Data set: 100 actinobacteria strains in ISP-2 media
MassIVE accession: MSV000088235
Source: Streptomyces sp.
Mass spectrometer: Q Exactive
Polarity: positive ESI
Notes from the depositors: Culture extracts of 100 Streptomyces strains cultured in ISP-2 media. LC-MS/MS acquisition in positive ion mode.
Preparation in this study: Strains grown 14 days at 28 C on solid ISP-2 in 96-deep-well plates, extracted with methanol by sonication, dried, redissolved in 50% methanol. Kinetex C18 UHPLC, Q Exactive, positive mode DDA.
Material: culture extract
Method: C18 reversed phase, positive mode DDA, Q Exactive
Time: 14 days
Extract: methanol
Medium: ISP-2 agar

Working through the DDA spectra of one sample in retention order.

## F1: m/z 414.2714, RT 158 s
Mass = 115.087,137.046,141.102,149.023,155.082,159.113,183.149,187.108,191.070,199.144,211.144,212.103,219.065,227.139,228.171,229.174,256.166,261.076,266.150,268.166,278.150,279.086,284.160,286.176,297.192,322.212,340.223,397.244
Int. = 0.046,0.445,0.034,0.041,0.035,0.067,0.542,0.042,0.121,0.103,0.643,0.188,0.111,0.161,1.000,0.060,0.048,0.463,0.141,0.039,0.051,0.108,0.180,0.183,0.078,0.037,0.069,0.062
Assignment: Ion C19H36N5O5+, likely [M+H]+ of C19H35N5O5; structure open.
Peaks: 115.087 C5H11N2O+; 137.046 C5H5N4O+; 149.023 C8H5O3+; 159.113 C7H15N2O2+; 183.149 C10H19N2O+; 187.108 C8H15N2O3+; 191.070 C11H11O3+; 199.144 C10H19N2O2+; 211.144 C11H19N2O2+; 212.103 C9H14N3O3+; 219.065 C12H11O4+; 227.139 C11H19N2O3+; 228.171 C11H22N3O2+; 256.166 C12H22N3O3+; 266.150 C13H20N3O3+; 284.160 C13H22N3O4+; 286.176 C13H24N3O4+; 297.192 C14H25N4O3+; 340.223 C17H30N3O4+ (loss of C2H6N2O); 397.244 C19H33N4O5+ (loss of NH3)

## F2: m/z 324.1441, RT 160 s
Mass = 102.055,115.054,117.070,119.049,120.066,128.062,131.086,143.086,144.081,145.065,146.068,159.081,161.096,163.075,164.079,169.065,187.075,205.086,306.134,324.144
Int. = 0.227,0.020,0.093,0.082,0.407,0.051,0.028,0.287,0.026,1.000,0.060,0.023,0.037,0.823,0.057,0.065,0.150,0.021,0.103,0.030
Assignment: Ion C16H22NO6+, likely [M+H]+ of C16H21NO6; structure open.
Peaks: 102.055 C4H8NO2+; 117.070 C9H9+; 119.049 C8H7O+; 120.066 C4H10NO3+; 143.086 C11H11+; 145.065 C10H9O+; 163.075 C10H11O2+; 169.065 C12H9O+; 187.075 C12H11O2+; 306.134 C16H20NO5+ (loss of H2O); 324.144 C16H22NO6+ precursor

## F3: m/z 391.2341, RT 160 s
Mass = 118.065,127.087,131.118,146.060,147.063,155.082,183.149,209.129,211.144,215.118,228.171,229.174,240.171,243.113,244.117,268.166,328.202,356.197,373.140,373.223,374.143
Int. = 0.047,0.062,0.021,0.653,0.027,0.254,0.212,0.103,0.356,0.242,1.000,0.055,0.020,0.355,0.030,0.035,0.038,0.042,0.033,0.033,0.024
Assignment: Ion C20H31N4O4+, likely [M+H]+ of C20H30N4O4; structure open. Class: Carboxylic acids and derivatives.
Peaks: 118.065 C8H8N+; 127.087 C6H11N2O+; 146.060 C9H8NO+; 155.082 C7H11N2O2+; 183.149 C10H19N2O+; 209.129 C11H17N2O2+; 211.144 C11H19N2O2+; 215.118 C13H15N2O+; 228.171 C11H22N3O2+; 243.113 C14H15N2O2+; 356.197 C20H26N3O3+ (loss of H2O + NH3)

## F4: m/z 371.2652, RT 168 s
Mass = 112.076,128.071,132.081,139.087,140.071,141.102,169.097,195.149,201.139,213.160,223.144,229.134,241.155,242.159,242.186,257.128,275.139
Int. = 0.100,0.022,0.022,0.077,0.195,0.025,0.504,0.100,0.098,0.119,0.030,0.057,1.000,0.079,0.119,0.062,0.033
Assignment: Tentative composition C18H35N4O4+.
Peaks: 112.076 C6H10NO+; 139.087 C7H11N2O+; 140.071 C7H10NO2+; 169.097 C8H13N2O2+; 195.149 C11H19N2O+; 201.139 C13H17N2+; 213.160 C11H21N2O2+; 241.155 C12H21N2O3+; 242.186 C12H24N3O2+

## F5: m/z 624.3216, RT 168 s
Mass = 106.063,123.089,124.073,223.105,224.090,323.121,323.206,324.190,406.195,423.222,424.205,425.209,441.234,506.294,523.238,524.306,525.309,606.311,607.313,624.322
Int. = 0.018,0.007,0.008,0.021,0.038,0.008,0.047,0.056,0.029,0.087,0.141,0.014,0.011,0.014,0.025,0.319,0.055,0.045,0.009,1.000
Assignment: Ion C27H47N5NaO10+, likely [M+Na]+ of C27H47N5O10; structure open. Class: Macrolactams.
Structure candidates for C27H47N5O10 [M+Na]+, most likely first: O=C1CCC(=O)N(O)CCCCCNC(=O)CCC(=O)N(O)CCCCCOC(=O)CCC(=O)N(O)CCCCCN1, p=46%; none of these, p=54%
Peaks: 106.063 C5H9NNa+; 223.105 C9H16N2NaO3+; 224.090 C9H15NNaO4+; 324.190 C14H27N3NaO4+; 406.195 C18H29N3NaO6+; 524.306 C23H43N5NaO7+; 606.311 C27H45N5NaO9+ (loss of H2O); 624.322 C27H47N5NaO10+ precursor
